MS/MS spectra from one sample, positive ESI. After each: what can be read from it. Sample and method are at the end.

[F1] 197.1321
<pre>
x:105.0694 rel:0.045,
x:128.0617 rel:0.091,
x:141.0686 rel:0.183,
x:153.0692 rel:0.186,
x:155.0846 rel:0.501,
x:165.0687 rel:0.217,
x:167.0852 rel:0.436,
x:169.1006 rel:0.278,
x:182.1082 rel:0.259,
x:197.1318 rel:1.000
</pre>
Ion formula C15H17+; adduct and structure open. (p = 0.99). Eluted at 764 s.
Peaks: m/z 105.0694 C8H9+; m/z 128.0617 C10H8+•; m/z 141.0686 C11H9+; m/z 153.0692 C12H9+; m/z 155.0846 C12H11+; m/z 167.0852 C13H11+; m/z 182.1082 C14H14+•

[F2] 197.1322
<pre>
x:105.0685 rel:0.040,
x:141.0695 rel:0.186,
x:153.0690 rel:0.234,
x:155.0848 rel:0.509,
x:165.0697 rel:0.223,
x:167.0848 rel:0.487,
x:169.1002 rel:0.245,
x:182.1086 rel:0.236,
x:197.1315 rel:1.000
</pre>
Ion formula C15H17+; adduct and structure open. (p = 0.99). Eluted at 765 s.
Peaks: m/z 141.0695 C11H9+; m/z 153.0690 C12H9+; m/z 155.0848 C12H11+; m/z 167.0848 C13H11+; m/z 182.1086 C14H14+•

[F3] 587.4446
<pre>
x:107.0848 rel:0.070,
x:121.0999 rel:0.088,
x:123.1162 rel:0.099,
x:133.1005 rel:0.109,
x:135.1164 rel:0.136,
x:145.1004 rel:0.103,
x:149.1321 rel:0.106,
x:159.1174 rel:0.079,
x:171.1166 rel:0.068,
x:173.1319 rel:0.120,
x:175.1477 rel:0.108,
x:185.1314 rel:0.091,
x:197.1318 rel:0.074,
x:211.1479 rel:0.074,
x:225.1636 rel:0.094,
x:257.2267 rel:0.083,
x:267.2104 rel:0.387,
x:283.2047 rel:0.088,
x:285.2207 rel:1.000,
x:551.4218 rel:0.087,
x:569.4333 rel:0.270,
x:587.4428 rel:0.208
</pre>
Best ion formula, uncertain: C40H59O3+. Another ion of the same compound would help confirm this. (p = 0.84). Eluted at 765 s.
Peaks: m/z 107.0848 C8H11+; m/z 123.1162 C9H15+; m/z 149.1321 C11H17+; m/z 175.1477 C13H19+; m/z 225.1636 C17H21+; m/z 257.2267 C19H29+; m/z 267.2104 C20H27+; m/z 283.2047 C20H27O+; m/z 285.2207 C20H29O+; m/z 551.4218 C40H55O+; m/z 569.4333 C40H57O2+; m/z 587.4428 C40H59O3+ (precursor)

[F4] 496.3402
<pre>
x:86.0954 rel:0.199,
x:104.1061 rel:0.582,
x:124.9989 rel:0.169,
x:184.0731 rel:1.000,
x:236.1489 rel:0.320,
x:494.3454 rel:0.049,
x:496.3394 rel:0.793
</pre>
LPC 16:0, C24H50NO7P, [M+H]+; lysophosphatidylcholine by its class-specific fragments. Branching and the place of the chain on the backbone are not determined. Eluted at 767 s.
Peaks: m/z 86.0954 C5H12N+; m/z 104.1061 C5H14NO+; m/z 124.9989 C2H6O4P+; m/z 184.0731 C5H15NO4P+; m/z 496.3394 C24H51NO7P+ (precursor)

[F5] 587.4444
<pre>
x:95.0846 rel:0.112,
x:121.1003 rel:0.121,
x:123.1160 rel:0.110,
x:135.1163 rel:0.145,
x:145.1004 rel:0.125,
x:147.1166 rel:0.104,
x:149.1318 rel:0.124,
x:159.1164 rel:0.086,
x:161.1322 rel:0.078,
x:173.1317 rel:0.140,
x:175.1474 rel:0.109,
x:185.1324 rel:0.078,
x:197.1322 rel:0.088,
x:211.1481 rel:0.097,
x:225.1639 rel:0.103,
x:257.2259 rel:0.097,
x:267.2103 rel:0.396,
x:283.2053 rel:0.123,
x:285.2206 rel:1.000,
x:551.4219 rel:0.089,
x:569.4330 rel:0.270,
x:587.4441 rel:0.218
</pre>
Best ion formula, uncertain: C40H59O3+. Another ion of the same compound would help confirm this. (p = 0.83). Eluted at 768 s.
Peaks: m/z 95.0846 C7H11+; m/z 123.1160 C9H15+; m/z 149.1318 C11H17+; m/z 161.1322 C12H17+; m/z 175.1474 C13H19+; m/z 225.1639 C17H21+; m/z 257.2259 C19H29+; m/z 267.2103 C20H27+; m/z 283.2053 C20H27O+; m/z 285.2206 C20H29O+; m/z 551.4219 C40H55O+; m/z 569.4330 C40H57O2+; m/z 587.4441 C40H59O3+ (precursor)

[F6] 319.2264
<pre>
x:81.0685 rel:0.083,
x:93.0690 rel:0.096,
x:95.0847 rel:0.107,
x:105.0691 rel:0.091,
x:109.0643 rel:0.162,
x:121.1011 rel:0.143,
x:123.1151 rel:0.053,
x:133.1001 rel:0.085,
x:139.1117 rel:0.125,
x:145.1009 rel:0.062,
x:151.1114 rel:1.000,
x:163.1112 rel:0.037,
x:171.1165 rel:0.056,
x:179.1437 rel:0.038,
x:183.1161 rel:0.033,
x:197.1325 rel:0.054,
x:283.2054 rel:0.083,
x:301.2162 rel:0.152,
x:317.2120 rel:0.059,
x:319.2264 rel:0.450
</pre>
Ion formula C20H31O3+; adduct and structure open. (p = 0.99). Eluted at 769 s.
Peaks: m/z 93.0690 C7H9+; m/z 95.0847 C7H11+; m/z 105.0691 C8H9+; m/z 109.0643 C7H9O+; m/z 139.1117 C9H15O+; m/z 151.1114 C10H15O+; m/z 283.2054 C20H27O+; m/z 301.2162 C20H29O2+; m/z 319.2264 C20H31O3+ (precursor)

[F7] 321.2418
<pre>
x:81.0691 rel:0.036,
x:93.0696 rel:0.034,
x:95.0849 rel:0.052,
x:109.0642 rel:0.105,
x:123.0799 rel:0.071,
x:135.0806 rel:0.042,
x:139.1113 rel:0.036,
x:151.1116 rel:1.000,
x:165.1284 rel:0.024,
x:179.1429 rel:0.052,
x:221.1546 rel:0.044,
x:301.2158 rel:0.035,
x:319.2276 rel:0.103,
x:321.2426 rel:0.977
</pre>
Ion formula C20H33O3+; adduct and structure open. (p = 1.00). Eluted at 770 s.
Possible structures for C20H32O3 [M+H]+ (probability): 11-(3,4-dimethyl-5-propylfuran-2-yl)undec-10-enoic acid, CCCc1oc(C=CCCCCCCCCC(=O)O)c(C)c1C 0.28; none of these 0.72
Peaks: m/z 95.0849 C7H11+; m/z 109.0642 C7H9O+; m/z 123.0799 C8H11O+; m/z 135.0806 C9H11O+; m/z 151.1116 C10H15O+; m/z 179.1429 C12H19O+; m/z 321.2426 C20H33O3+ (precursor)

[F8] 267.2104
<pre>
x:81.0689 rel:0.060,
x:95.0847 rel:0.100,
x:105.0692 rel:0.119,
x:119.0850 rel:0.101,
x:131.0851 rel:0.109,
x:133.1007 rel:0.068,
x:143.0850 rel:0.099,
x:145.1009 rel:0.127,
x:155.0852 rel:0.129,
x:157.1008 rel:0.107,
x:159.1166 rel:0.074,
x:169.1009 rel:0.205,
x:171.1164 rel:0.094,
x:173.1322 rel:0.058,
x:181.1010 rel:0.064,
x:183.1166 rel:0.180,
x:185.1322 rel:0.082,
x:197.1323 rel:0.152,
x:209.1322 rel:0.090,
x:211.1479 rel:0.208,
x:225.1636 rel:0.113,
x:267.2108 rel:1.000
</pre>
Ion formula C20H27+; adduct and structure open. (p = 1.00). Eluted at 771 s.
Peaks: m/z 81.0689 C6H9+; m/z 95.0847 C7H11+; m/z 105.0692 C8H9+; m/z 119.0850 C9H11+; m/z 143.0850 C11H11+; m/z 155.0852 C12H11+; m/z 181.1010 C14H13+; m/z 209.1322 C16H17+; m/z 225.1636 C17H21+; m/z 267.2108 C20H27+ (precursor)

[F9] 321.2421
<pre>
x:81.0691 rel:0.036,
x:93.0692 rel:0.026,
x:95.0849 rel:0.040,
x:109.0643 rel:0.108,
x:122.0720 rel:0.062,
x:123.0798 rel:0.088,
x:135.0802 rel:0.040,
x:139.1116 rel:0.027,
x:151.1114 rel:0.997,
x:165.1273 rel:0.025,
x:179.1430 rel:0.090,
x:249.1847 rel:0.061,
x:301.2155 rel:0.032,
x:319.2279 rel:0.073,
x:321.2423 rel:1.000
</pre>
Ion formula C20H33O3+; adduct and structure open. (p = 0.99). Eluted at 771 s.
Peaks: m/z 95.0849 C7H11+; m/z 109.0643 C7H9O+; m/z 123.0798 C8H11O+; m/z 135.0802 C9H11O+; m/z 151.1114 C10H15O+; m/z 179.1430 C12H19O+; m/z 249.1847 C16H25O2+; m/z 321.2423 C20H33O3+ (precursor)

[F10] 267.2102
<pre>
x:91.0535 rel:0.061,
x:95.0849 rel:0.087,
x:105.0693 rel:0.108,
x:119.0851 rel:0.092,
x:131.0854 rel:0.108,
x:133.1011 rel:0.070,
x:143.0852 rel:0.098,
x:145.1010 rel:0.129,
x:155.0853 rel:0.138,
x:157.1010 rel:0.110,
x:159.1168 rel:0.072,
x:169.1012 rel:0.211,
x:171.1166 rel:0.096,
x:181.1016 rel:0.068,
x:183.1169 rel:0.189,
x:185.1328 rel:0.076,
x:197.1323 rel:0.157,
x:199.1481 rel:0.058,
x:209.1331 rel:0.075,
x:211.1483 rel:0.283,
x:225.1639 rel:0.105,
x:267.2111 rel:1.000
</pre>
Ion formula C20H27+; adduct and structure open. (p = 1.00). Eluted at 773 s.
Peaks: m/z 91.0535 C7H7+; m/z 95.0849 C7H11+; m/z 105.0693 C8H9+; m/z 119.0851 C9H11+; m/z 143.0852 C11H11+; m/z 155.0853 C12H11+; m/z 181.1016 C14H13+; m/z 199.1481 C15H19+; m/z 225.1639 C17H21+; m/z 267.2111 C20H27+ (precursor)

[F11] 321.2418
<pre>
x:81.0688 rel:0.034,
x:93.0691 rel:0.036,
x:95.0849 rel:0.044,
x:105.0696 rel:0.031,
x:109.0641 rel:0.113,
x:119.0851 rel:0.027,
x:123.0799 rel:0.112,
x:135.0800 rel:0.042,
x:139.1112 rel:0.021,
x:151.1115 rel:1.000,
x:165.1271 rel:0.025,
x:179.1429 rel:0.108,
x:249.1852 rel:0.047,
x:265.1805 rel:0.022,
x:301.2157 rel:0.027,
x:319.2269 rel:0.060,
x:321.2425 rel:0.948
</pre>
Ion formula C20H33O3+; adduct and structure open. (p = 0.99). Eluted at 773 s.
Peaks: m/z 95.0849 C7H11+; m/z 109.0641 C7H9O+; m/z 123.0799 C8H11O+; m/z 135.0800 C9H11O+; m/z 151.1115 C10H15O+; m/z 179.1429 C12H19O+; m/z 249.1852 C16H25O2+; m/z 321.2425 C20H33O3+ (precursor)

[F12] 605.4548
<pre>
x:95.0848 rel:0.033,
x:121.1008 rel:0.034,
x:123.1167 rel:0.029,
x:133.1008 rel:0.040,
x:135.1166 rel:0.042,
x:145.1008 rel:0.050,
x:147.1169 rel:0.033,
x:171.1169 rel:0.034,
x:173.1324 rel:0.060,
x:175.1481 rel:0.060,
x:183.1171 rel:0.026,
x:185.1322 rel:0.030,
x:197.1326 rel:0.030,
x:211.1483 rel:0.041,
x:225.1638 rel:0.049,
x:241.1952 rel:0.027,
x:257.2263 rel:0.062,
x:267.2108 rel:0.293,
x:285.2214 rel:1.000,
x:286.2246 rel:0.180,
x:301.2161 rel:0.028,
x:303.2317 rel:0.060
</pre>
Ion formula C40H61O4+; adduct and structure open. (p = 0.91). Eluted at 776 s.
Peaks: m/z 175.1481 C13H19+; m/z 225.1638 C17H21+; m/z 257.2263 C19H29+; m/z 267.2108 C20H27+; m/z 285.2214 C20H29O+; m/z 303.2317 C20H31O2+

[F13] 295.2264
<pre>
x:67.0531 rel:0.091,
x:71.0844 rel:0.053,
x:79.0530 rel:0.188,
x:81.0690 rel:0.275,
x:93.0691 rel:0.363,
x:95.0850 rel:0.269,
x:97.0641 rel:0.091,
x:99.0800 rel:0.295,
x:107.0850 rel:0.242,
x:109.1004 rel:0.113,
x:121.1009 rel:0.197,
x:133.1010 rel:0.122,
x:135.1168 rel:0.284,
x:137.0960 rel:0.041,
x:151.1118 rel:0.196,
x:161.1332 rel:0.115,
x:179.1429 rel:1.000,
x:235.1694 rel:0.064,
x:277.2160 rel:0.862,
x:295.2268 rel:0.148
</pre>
Likely formula C18H30O3 ([M+H]+, ion C18H31O3+). (p = 0.91). Eluted at 780 s.
Peaks: m/z 67.0531 C5H7+; m/z 71.0844 C5H11+; m/z 79.0530 C6H7+; m/z 81.0690 C6H9+; m/z 93.0691 C7H9+; m/z 95.0850 C7H11+; m/z 97.0641 C6H9O+; m/z 99.0800 C6H11O+; m/z 107.0850 C8H11+; m/z 109.1004 C8H13+; m/z 137.0960 C9H13O+; m/z 151.1118 C10H15O+; m/z 179.1429 C12H19O+; m/z 235.1694 C15H23O2+; m/z 277.2160 C18H29O2+; m/z 295.2268 C18H31O3+ (precursor)

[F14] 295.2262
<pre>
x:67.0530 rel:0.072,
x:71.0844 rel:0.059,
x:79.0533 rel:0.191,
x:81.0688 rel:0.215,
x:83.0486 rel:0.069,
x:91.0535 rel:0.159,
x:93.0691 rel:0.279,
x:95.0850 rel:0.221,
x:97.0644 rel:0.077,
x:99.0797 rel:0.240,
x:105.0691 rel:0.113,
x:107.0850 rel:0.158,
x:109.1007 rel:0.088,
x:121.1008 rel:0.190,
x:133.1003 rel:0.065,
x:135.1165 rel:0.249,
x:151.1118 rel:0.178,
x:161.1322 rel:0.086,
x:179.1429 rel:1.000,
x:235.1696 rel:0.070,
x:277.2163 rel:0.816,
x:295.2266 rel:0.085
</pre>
Likely formula C18H30O3 ([M+H]+, ion C18H31O3+). (p = 0.92). Eluted at 781 s.
Peaks: m/z 71.0844 C5H11+; m/z 79.0533 C6H7+; m/z 81.0688 C6H9+; m/z 83.0486 C5H7O+; m/z 91.0535 C7H7+; m/z 93.0691 C7H9+; m/z 95.0850 C7H11+; m/z 97.0644 C6H9O+; m/z 99.0797 C6H11O+; m/z 105.0691 C8H9+; m/z 107.0850 C8H11+; m/z 109.1007 C8H13+; m/z 151.1118 C10H15O+; m/z 161.1322 C12H17+; m/z 179.1429 C12H19O+; m/z 235.1696 C15H23O2+; m/z 277.2163 C18H29O2+; m/z 295.2266 C18H31O3+ (precursor)

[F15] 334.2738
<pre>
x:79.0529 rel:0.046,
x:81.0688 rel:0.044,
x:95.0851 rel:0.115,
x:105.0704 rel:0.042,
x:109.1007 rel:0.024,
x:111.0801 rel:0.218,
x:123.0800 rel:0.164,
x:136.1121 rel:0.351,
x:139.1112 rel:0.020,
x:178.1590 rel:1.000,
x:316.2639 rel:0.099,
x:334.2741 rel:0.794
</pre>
Ion formula C21H36NO2+; adduct and structure open. (p = 0.99). Eluted at 784 s.
Peaks: m/z 81.0688 C6H9+; m/z 95.0851 C7H11+; m/z 105.0704 C8H9+; m/z 111.0801 C7H11O+; m/z 123.0800 C8H11O+; m/z 136.1121 C9H14N+; m/z 178.1590 C12H20N+; m/z 316.2639 C21H34NO+; m/z 334.2741 C21H36NO2+ (precursor)

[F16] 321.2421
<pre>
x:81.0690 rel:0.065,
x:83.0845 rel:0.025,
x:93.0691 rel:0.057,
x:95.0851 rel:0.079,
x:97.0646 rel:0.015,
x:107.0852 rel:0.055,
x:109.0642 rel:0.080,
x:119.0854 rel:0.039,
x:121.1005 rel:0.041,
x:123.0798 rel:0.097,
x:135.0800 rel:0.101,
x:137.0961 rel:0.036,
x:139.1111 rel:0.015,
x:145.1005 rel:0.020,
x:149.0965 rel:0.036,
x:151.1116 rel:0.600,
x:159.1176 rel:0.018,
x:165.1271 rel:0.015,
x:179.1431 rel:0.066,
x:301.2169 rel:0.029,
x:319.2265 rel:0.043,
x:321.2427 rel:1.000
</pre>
Ion formula C20H33O3+; adduct and structure open. (p = 1.00). Eluted at 785 s.
Possible structures for C20H32O3 [M+H]+ (probability): 11-(3,4-dimethyl-5-propylfuran-2-yl)undec-10-enoic acid, CCCc1oc(C=CCCCCCCCCC(=O)O)c(C)c1C 0.28; none of these 0.72
Peaks: m/z 81.0690 C6H9+; m/z 83.0845 C6H11+; m/z 93.0691 C7H9+; m/z 95.0851 C7H11+; m/z 107.0852 C8H11+; m/z 109.0642 C7H9O+; m/z 119.0854 C9H11+; m/z 123.0798 C8H11O+; m/z 135.0800 C9H11O+; m/z 137.0961 C9H13O+; m/z 149.0965 C10H13O+; m/z 151.1116 C10H15O+; m/z 179.1431 C12H19O+; m/z 321.2427 C20H33O3+ (precursor)

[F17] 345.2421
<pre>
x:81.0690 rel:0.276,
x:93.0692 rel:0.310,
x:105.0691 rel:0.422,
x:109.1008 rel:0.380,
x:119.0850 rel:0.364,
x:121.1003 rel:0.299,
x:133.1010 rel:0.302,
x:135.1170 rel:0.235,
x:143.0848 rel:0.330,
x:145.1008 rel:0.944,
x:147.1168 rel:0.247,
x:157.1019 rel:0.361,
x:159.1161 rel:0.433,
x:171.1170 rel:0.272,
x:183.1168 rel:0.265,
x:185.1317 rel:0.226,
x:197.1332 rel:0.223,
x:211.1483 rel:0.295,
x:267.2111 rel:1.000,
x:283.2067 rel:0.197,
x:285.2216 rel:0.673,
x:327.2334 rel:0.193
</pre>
Ion formula C22H33O3+; adduct and structure open. (p = 1.00). Eluted at 785 s.
Peaks: m/z 81.0690 C6H9+; m/z 93.0692 C7H9+; m/z 105.0691 C8H9+; m/z 109.1008 C8H13+; m/z 119.0850 C9H11+; m/z 143.0848 C11H11+; m/z 267.2111 C20H27+; m/z 285.2216 C20H29O+

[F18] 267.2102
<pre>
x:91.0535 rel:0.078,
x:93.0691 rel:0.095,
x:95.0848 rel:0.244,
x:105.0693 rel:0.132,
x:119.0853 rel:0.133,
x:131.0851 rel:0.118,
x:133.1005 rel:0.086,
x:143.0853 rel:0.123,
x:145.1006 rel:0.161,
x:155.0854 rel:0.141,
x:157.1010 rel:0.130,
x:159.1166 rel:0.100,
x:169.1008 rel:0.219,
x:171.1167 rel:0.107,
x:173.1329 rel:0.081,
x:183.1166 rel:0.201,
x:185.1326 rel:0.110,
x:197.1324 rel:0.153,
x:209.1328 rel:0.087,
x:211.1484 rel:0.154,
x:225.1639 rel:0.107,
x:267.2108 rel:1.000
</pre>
Ion formula C20H27+; adduct and structure open. (p = 1.00). Eluted at 786 s.
Peaks: m/z 91.0535 C7H7+; m/z 93.0691 C7H9+; m/z 95.0848 C7H11+; m/z 105.0693 C8H9+; m/z 119.0853 C9H11+; m/z 143.0853 C11H11+; m/z 155.0854 C12H11+; m/z 209.1328 C16H17+; m/z 225.1639 C17H21+; m/z 267.2108 C20H27+ (precursor)

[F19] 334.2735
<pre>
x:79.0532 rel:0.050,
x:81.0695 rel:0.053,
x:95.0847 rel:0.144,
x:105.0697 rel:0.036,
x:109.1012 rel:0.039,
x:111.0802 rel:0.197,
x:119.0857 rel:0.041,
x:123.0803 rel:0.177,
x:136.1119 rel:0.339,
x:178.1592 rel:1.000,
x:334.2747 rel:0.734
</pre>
Ion formula C21H36NO2+; adduct and structure open. (p = 0.99). Eluted at 786 s.
Peaks: m/z 79.0532 C6H7+; m/z 81.0695 C6H9+; m/z 95.0847 C7H11+; m/z 111.0802 C7H11O+; m/z 119.0857 C9H11+; m/z 123.0803 C8H11O+; m/z 136.1119 C9H14N+; m/z 178.1592 C12H20N+; m/z 334.2747 C21H36NO2+ (precursor)

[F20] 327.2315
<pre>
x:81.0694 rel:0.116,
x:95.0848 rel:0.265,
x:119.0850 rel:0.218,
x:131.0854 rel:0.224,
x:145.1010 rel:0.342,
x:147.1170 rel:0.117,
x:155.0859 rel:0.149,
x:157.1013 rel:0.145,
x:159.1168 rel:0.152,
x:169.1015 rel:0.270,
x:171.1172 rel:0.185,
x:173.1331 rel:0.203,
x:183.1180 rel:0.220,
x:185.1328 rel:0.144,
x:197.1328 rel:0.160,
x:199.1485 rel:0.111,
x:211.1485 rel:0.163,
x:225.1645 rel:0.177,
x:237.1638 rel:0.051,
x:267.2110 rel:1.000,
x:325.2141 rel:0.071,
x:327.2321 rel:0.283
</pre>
Ion formula C22H31O2+; adduct and structure open. (p = 1.00). Eluted at 787 s.
Peaks: m/z 81.0694 C6H9+; m/z 95.0848 C7H11+; m/z 119.0850 C9H11+; m/z 155.0859 C12H11+; m/z 199.1485 C15H19+; m/z 237.1638 C18H21+; m/z 267.2110 C20H27+; m/z 327.2321 C22H31O2+ (precursor)

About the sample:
Organism: Dictyota pulchella
Acquired on: impact II
Preparation in this study: Organic extracts (MeOH; BuOH and EtOAc fractions of Dichothrix) analyzed by LC-MS/MS on a Bruker impact II.
Dataset: Sea Urchin Feeding studies
